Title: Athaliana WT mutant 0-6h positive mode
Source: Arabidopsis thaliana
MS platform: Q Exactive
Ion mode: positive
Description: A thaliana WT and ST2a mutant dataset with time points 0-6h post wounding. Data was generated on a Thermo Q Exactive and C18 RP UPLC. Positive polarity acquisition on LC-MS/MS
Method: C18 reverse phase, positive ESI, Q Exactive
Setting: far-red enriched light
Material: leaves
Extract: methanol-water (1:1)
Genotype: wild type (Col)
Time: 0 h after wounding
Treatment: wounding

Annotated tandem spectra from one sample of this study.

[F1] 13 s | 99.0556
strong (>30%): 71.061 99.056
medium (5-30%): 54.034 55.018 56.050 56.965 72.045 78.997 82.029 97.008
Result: Ion formula probably C4H7N2O+.
Peak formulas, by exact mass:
  99.056: C4H7N2O+ (precursor)
  82.029: C4H4NO+ (NH3 lost)
  72.045: C3H6NO+ (HCN lost)
  71.061: C3H7N2+ (CO lost)
  56.050: C3H6N+ (HNCO lost)
  55.018: C3H3O+ (CH4N2 lost)
  54.034: C3H4N+ (CH3NO lost)

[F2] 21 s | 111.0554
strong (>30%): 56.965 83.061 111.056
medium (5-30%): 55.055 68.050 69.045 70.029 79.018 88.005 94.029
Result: Composition C5H7N2O+; not identified further.
Peak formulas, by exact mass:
  111.056: C5H7N2O+ (precursor)
  94.029: C5H4NO+ (NH3 lost)
  83.061: C4H7N2+ (CO lost)
  70.029: C3H4NO+ (C2H3N lost)
  69.045: C3H5N2+ (C2H2O lost)
  68.050: C4H6N+ (HNCO lost)
  55.055: C4H7+ (CN2O lost)

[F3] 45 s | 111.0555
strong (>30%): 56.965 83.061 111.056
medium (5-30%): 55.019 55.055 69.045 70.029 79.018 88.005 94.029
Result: Composition C5H7N2O+; not identified further.
Peak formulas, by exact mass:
  111.056: C5H7N2O+ (precursor)
  94.029: C5H4NO+ (NH3 lost)
  83.061: C4H7N2+ (CO lost)
  70.029: C3H4NO+ (C2H3N lost)
  69.045: C3H5N2+ (C2H2O lost)
  55.055: C4H7+ (CN2O lost)
  55.019: C3H3O+ (C2H4N2 lost)

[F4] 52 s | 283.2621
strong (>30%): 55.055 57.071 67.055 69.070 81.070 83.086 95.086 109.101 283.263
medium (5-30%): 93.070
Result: Likely formula C18H34O2 ([M+H]+, ion C18H35O2+).
Peak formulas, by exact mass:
  283.263: C18H35O2+ (precursor)
  109.101: C8H13+ (C10H22O2 lost)
  95.086: C7H11+ (C11H24O2 lost)
  93.070: C7H9+ (C11H26O2 lost)
  83.086: C6H11+
  81.070: C6H9+
  69.070: C5H9+
  67.055: C5H7+
  57.071: C4H9+
  55.055: C4H7+

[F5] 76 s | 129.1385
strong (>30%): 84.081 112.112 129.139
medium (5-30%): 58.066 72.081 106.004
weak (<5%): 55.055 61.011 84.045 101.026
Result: Composition C7H17N2+; not identified further.
Possible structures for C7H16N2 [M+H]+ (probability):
  3-pyrrolidin-1-ylpropan-1-amine, NCCCN1CCCC1: 29%
  not listed: 71%
Peak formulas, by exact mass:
  129.139: C7H17N2+ (precursor)
  112.112: C7H14N+ (NH3 lost)
  84.081: C5H10N+ (C2H7N lost)
  72.081: C4H10N+ (C3H7N lost)
  58.066: C3H8N+ (C4H9N lost)
  55.055: C4H7+ (C3H10N2 lost)

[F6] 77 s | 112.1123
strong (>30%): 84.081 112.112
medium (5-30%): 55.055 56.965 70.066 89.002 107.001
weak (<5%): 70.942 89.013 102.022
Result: Composition C7H14N+; not identified further. May be an in-source fragment.
Peak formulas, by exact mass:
  112.112: C7H14N+ (precursor)
  84.081: C5H10N+ (C2H4 lost)
  70.066: C4H8N+ (C3H6 lost)
  55.055: C4H7+ (C3H7N lost)

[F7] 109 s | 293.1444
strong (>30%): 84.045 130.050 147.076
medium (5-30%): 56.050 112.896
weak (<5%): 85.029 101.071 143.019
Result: Composition C10H21N4O6+; not identified further.
Possible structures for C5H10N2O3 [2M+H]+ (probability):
  Glutamine, NC(=O)CCC(N)C(=O)O: 30%
  not listed: 70%
Peak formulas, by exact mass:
  147.076: C5H11N2O3+ (C5H10N2O3 lost)
  130.050: C5H8NO3+ (C5H13N3O3 lost)
  84.045: C4H6NO+
  56.050: C3H6N+

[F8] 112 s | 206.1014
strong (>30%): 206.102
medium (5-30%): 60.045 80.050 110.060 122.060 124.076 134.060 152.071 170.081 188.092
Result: Likely formula C8H15NO5 ([M+H]+, ion C8H16NO5+).
Possible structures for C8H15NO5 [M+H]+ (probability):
  Casuarine, OCC1C(O)C(O)C2C(O)C(O)CN12: 13%
  uniflorine A, OC1CN2CC(O)C(O)C2C(O)C1O: 4%
  not listed: 83%
Peak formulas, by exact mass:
  206.102: C8H16NO5+ (precursor)
  188.092: C8H14NO4+ (H2O lost)
  170.081: C8H12NO3+ (2 H2O lost)
  152.071: C8H10NO2+ (3 H2O lost)
  134.060: C8H8NO+ (H8O4 lost)
  124.076: C7H10NO+ (CH6O4 lost)
  122.060: C7H8NO+ (CH8O4 lost)
  110.060: C6H8NO+ (C2H8O4 lost)
  80.050: C5H6N+ (C3H10O5 lost)
  60.045: C2H6NO+ (C6H10O4 lost)

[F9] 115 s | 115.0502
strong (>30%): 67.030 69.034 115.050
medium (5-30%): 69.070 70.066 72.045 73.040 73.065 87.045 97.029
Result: Likely formula C4H6N2O2 ([M+H]+, ion C4H7N2O2+).
Peak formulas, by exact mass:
  115.050: C4H7N2O2+ (precursor)
  73.040: C2H5N2O+ (C2H2O lost)
  72.045: C3H6NO+ (HNCO lost)
  67.030: C3H3N2+ (CH4O2 lost)

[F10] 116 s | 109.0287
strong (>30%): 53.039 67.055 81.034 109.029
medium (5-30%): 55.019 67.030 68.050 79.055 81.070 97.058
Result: Composition C6H5O2+; not identified further.
Possible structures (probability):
  5-Hydroxymethyl-2-furancarboxaldehyde, O=Cc1ccc(CO)o1 as [M+H-H2O]+: 35%
  1,4-benzoquinone, O=C1C=CC(=O)C=C1 as [M+H]+: 4%
  not listed: 61%
Peak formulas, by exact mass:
  109.029: C6H5O2+ (precursor)
  81.034: C5H5O+ (CO lost)
  55.019: C3H3O+ (C3H2O lost)
  53.039: C4H5+ (C2O2 lost)

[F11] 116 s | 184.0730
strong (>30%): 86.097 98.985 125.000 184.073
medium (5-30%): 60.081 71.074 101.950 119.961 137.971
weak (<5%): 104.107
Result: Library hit: Phosphocholine; C5H15NO4P; [M]+; C[N+](C)(C)CCOP(=O)(O)O.
Peak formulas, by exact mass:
  184.073: C5H15NO4P+ (precursor)
  125.000: C2H6O4P+ (C3H9N lost)
  104.107: C5H14NO+ choline
  98.985: H4O4P+ (C5H11N lost)
  86.097: C5H12N+ (H3PO4 lost)
  60.081: C3H10N+ protonated trimethylamine

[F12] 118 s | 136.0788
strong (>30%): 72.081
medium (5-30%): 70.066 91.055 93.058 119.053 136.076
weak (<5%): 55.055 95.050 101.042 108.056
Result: Likely formula C5H13NOS ([M+H]+, ion C5H14NOS+).
Possible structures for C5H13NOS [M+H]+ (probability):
  4-methylsulfinylbutan-1-amine, CS(=O)CCCCN: 20%
  not listed: 80%
Peak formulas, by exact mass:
  119.053: C5H11OS+ (NH3 lost)
  101.042: C5H9S+ (H2O + NH3 lost)
  72.081: C4H10N+ (CH4OS lost)
  70.066: C4H8N+ (CH6OS lost)

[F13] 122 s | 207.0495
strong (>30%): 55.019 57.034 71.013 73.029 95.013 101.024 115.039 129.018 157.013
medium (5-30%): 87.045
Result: Likely formula C7H10O7 ([M+H]+, ion C7H11O7+).
Peak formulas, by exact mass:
  157.013: C6H5O5+ (CH6O2 lost)
  129.018: C5H5O4+ (C2H6O3 lost)
  115.039: C5H7O3+ (C2H4O4 lost)
  101.024: C4H5O3+ (C3H6O4 lost)
  95.013: C5H3O2+ (C2H8O5 lost)
  87.045: C4H7O2+ (C3H4O5 lost)
  73.029: C3H5O2+ (C4H6O5 lost)
  71.013: C3H3O2+ (C4H8O5 lost)
  57.034: C3H5O+ (C4H6O6 lost)
  55.019: C3H3O+ (C4H8O6 lost)

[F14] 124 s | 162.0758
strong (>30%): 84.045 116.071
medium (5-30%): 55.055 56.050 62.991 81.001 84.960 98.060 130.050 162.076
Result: Likely formula C6H11NO4 ([M+H]+, ion C6H12NO4+).
Possible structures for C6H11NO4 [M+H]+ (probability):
  Glutamic acid gamma methyl ester, COC(=O)CCC(N)C(=O)O: 36%
  Aminoadipate, NC(CCCC(=O)O)C(=O)O: 11%
  not listed: 53%
Peak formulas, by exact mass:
  162.076: C6H12NO4+ (precursor)
  130.050: C5H8NO3+ (CH4O lost)
  116.071: C5H10NO2+ (CH2O2 lost)
  98.060: C5H8NO+ (CH2O2 + H2O lost)
  84.045: C4H6NO+ (C2H6O3 lost)
  56.050: C3H6N+ (C3H6O4 lost)
  55.055: C4H7+ (C2H5NO4 lost)

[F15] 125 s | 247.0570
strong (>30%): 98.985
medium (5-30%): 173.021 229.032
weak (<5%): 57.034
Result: Likely formula C6H15O8P ([M+H]+, ion C6H16O8P+).
Possible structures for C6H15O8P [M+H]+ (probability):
  glycero-3-phospho-(1'-glycerol), O=P(O)(OCC(O)CO)OCC(O)CO: 60%
  O=P(O)(OCC(O)CO)OC(CO)CO: 4%
  not listed: 36%
Peak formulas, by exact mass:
  173.021: C3H10O6P+ (C3H6O2 lost)
  98.985: H4O4P+ (C6H12O4 lost)

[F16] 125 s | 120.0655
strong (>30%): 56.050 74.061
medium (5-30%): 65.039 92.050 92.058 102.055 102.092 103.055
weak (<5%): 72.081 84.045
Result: Composition C4H10NO3+; not identified further.
Peak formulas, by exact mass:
  102.055: C4H8NO2+ (H2O lost)
  84.045: C4H6NO+ (2 H2O lost)
  74.061: C3H8NO+ (CH2O2 lost)
  56.050: C3H6N+ (CH2O2 + H2O lost)

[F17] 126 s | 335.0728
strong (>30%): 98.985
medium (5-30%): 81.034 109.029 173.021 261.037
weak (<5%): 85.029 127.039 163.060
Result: Likely formula C9H19O11P ([M+H]+, ion C9H20O11P+).
Possible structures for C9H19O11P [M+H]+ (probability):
  Glycerylphosphoinositol, O=P(O)(OCC(O)CO)OC1C(O)C(O)C(O)C(O)C1O: 32%
  O=P(O)(OCC(O)CO)OC1OC(CO)C(O)C(O)C1O: 4%
  O=P(O)(OC(CO)CO)OC1C(O)C(O)C(O)C(O)C1O (in silico): 3%
  not listed: 61%
Peak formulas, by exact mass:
  261.037: C6H14O9P+ (C3H6O2 lost)
  173.021: C3H10O6P+ (C6H10O5 lost)
  109.029: C6H5O2+
  98.985: H4O4P+
  81.034: C5H5O+

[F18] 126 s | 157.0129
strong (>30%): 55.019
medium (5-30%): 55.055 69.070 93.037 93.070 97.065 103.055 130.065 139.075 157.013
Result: Composition C6H5O5+; not identified further. May be an in-source fragment.
Peak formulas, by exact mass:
  157.013: C6H5O5+ (precursor)
  55.019: C3H3O+ (C3H2O4 lost)

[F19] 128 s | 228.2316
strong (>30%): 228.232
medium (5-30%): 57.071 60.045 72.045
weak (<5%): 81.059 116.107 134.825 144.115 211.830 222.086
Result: Likely formula C14H29NO ([M+H]+, ion C14H30NO+).
Possible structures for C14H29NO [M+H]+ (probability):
  Tetradecanamide, CCCCCCCCCCCCCC(N)=O: 21%
  not listed: 79%
Peak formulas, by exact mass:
  228.232: C14H30NO+ (precursor)
  116.107: C6H14NO+ (C8H16 lost)
  72.045: C3H6NO+ (C11H24 lost)
  60.045: C2H6NO+ (C12H24 lost)
  57.071: C4H9+ (C10H21NO lost)

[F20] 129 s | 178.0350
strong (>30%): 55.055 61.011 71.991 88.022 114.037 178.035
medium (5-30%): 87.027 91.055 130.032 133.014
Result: Composition C6H12NOS2+; not identified further.
Peak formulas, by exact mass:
  178.035: C6H12NOS2+ (precursor)
  133.014: C5H9S2+ (CH3NO lost)
  130.032: C5H8NOS+ (CH4S lost)
  114.037: C5H8NS+ (CH4OS lost)
  88.022: C3H6NS+ (C3H6OS lost)
  87.027: C4H7S+ (C2H5NOS lost)
  71.991: C2H2NS+ (C4H10OS lost)
  61.011: C2H5S+ (C4H7NOS lost)
  55.055: C4H7+ (C2H5NOS2 lost)

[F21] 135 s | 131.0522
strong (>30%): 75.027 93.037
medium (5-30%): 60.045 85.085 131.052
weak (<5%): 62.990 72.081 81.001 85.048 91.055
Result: Composition C6H11OS+; not identified further.
Peak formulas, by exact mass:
  131.052: C6H11OS+ (precursor)
  93.037: C3H9OS+ (C3H2 lost)
  75.027: C3H7S+ (C3H4O lost)

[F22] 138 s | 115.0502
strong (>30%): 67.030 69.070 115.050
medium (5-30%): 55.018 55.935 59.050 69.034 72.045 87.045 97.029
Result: Likely formula C4H6N2O2 ([M+H]+, ion C4H7N2O2+).
Peak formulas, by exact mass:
  115.050: C4H7N2O2+ (precursor)
  72.045: C3H6NO+ (HNCO lost)
  67.030: C3H3N2+ (CH4O2 lost)
  59.050: C3H7O+ (CN2O lost)
  55.018: C3H3O+ (CH4N2O lost)

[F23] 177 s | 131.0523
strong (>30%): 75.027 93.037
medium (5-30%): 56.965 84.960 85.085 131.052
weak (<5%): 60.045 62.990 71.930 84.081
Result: Composition C6H11OS+; not identified further.
Peak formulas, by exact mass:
  131.052: C6H11OS+ (precursor)
  93.037: C3H9OS+ (C3H2 lost)
  75.027: C3H7S+ (C3H4O lost)

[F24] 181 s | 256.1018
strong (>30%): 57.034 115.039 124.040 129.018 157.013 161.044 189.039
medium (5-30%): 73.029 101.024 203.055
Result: Composition C8H18NO8+; not identified further.
Peak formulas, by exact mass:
  203.055: C8H11O6+ (2 H2O + NH3 lost)
  189.039: C7H9O6+ (CH9NO2 lost)
  161.044: C6H9O5+ (C2H9NO3 lost)
  157.013: C6H5O5+ (C2H13NO3 lost)
  129.018: C5H5O4+ (C3H13NO4 lost)
  115.039: C5H7O3+ (C3H11NO5 lost)
  101.024: C4H5O3+ (C4H13NO5 lost)
  73.029: C3H5O2+ (C5H13NO6 lost)
  57.034: C3H5O+ (C5H13NO7 lost)

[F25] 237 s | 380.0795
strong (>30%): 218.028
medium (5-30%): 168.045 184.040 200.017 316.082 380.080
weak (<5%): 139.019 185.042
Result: Likely formula C12H23NO7S2 ([M+Na]+, ion C12H23NNaO7S2+).
Possible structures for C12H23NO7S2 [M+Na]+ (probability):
  CS(=O)CCCCC(=NO)SC1OC(CO)C(O)C(O)C1O: 47%
  not listed: 53%
Peak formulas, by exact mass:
  380.080: C12H23NNaO7S2+ (precursor)
  316.082: C11H19NNaO6S+ (CH4OS lost)

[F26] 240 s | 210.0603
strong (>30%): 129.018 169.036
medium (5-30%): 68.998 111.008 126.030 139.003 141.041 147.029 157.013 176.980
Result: Composition C6H12NO7+; not identified further.
Peak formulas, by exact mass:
  169.036: C4H9O7+ (C2H3N lost)
  157.013: C6H5O5+ (2 H2O + NH3 lost)
  147.029: C5H7O5+ (CH5NO2 lost)
  141.041: C3H9O6+ (C3H3NO lost)
  129.018: C5H5O4+ (CH7NO3 lost)
  111.008: C5H3O3+ (CH9NO4 lost)
  68.998: C3HO2+ (C3H11NO5 lost)

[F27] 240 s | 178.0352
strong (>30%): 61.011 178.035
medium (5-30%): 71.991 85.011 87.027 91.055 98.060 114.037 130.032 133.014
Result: Composition C6H12NOS2+; not identified further.
Possible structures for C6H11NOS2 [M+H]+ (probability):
  sulforaphane, C[S+]([O-])CCCCN=C=S: 12%
  not listed: 88%
Peak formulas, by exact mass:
  178.035: C6H12NOS2+ (precursor)
  133.014: C5H9S2+ (CH3NO lost)
  130.032: C5H8NOS+ (CH4S lost)
  114.037: C5H8NS+ (CH4OS lost)
  98.060: C5H8NO+ (CH4S2 lost)
  87.027: C4H7S+ (C2H5NOS lost)
  85.011: C4H5S+ (C2H7NOS lost)
  71.991: C2H2NS+ (C4H10OS lost)
  61.011: C2H5S+ (C4H7NOS lost)

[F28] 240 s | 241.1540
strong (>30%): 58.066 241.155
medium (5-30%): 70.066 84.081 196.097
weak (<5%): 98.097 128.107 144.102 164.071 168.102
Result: Composition C12H21N2O3+; not identified further.
Possible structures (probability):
  N,N-dimethyl-prolyl-proline, C[N+]1(C)CCCC1C(=O)N1CCCC1C(=O)O as [M]+: 30%
  CN(C)CCC=CC(=O)N1CCCC1C(=O)O as [M+H]+ (in silico): 3%
  not listed: 67%
Peak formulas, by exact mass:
  241.155: C12H21N2O3+ (precursor)
  196.097: C10H14NO3+ (C2H7N lost)
  168.102: C9H14NO2+ (C3H7NO lost)
  164.071: C9H10NO2+ (C3H11NO lost)
  144.102: C7H14NO2+ (C5H7NO lost)
  128.107: C7H14NO+ (C5H7NO2 lost)
  98.097: C6H12N+ (C6H9NO3 lost)
  84.081: C5H10N+ (C7H11NO3 lost)
  70.066: C4H8N+ (C8H13NO3 lost)
  58.066: C3H8N+ (C9H13NO3 lost)

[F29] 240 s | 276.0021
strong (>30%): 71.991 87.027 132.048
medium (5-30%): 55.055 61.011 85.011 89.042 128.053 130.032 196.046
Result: Likely formula C6H13NO5S3 ([M+H]+, ion C6H14NO5S3+).
Possible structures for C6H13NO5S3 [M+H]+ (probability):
  (5-methylsulfinylpentanethioylamino) hydrogen sulfate, CS(=O)CCCCC(S)=NOS(=O)(=O)O: 34%
  not listed: 66%
Peak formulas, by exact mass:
  196.046: C6H14NO2S2+ (SO3 lost)
  132.048: C5H10NOS+ (CH4O4S2 lost)
  130.032: C5H8NOS+ (CH6O4S2 lost)
  128.053: C6H10NS+ (H4O5S2 lost)
  89.042: C4H9S+ (C2H5NO5S2 lost)
  87.027: C4H7S+ (C2H7NO5S2 lost)
  85.011: C4H5S+ (C2H9NO5S2 lost)
  71.991: C2H2NS+
  61.011: C2H5S+
  55.055: C4H7+

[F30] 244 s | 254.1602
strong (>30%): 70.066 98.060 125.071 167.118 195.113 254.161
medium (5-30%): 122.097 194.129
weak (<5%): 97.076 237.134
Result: Likely formula C11H19N5O2 ([M+H]+, ion C11H20N5O2+).
Possible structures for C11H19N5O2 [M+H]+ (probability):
  Verpacamide A, NC(N)=NCCCC1NC(=O)C2CCCN2C1=O: 51%
  not listed: 49%
Peak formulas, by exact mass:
  254.161: C11H20N5O2+ (precursor)
  237.134: C11H17N4O2+ (NH3 lost)
  195.113: C10H15N2O2+ (CH5N3 lost)
  194.129: C10H16N3O+ (CH4N2O lost)
  167.118: C9H15N2O+ (C2H5N3O lost)
  125.071: C6H9N2O+ (C5H11N3O lost)
  122.097: C8H12N+ (C3H8N4O2 lost)
  98.060: C5H8NO+ (C6H12N4O lost)
  70.066: C4H8N+ (C7H12N4O2 lost)
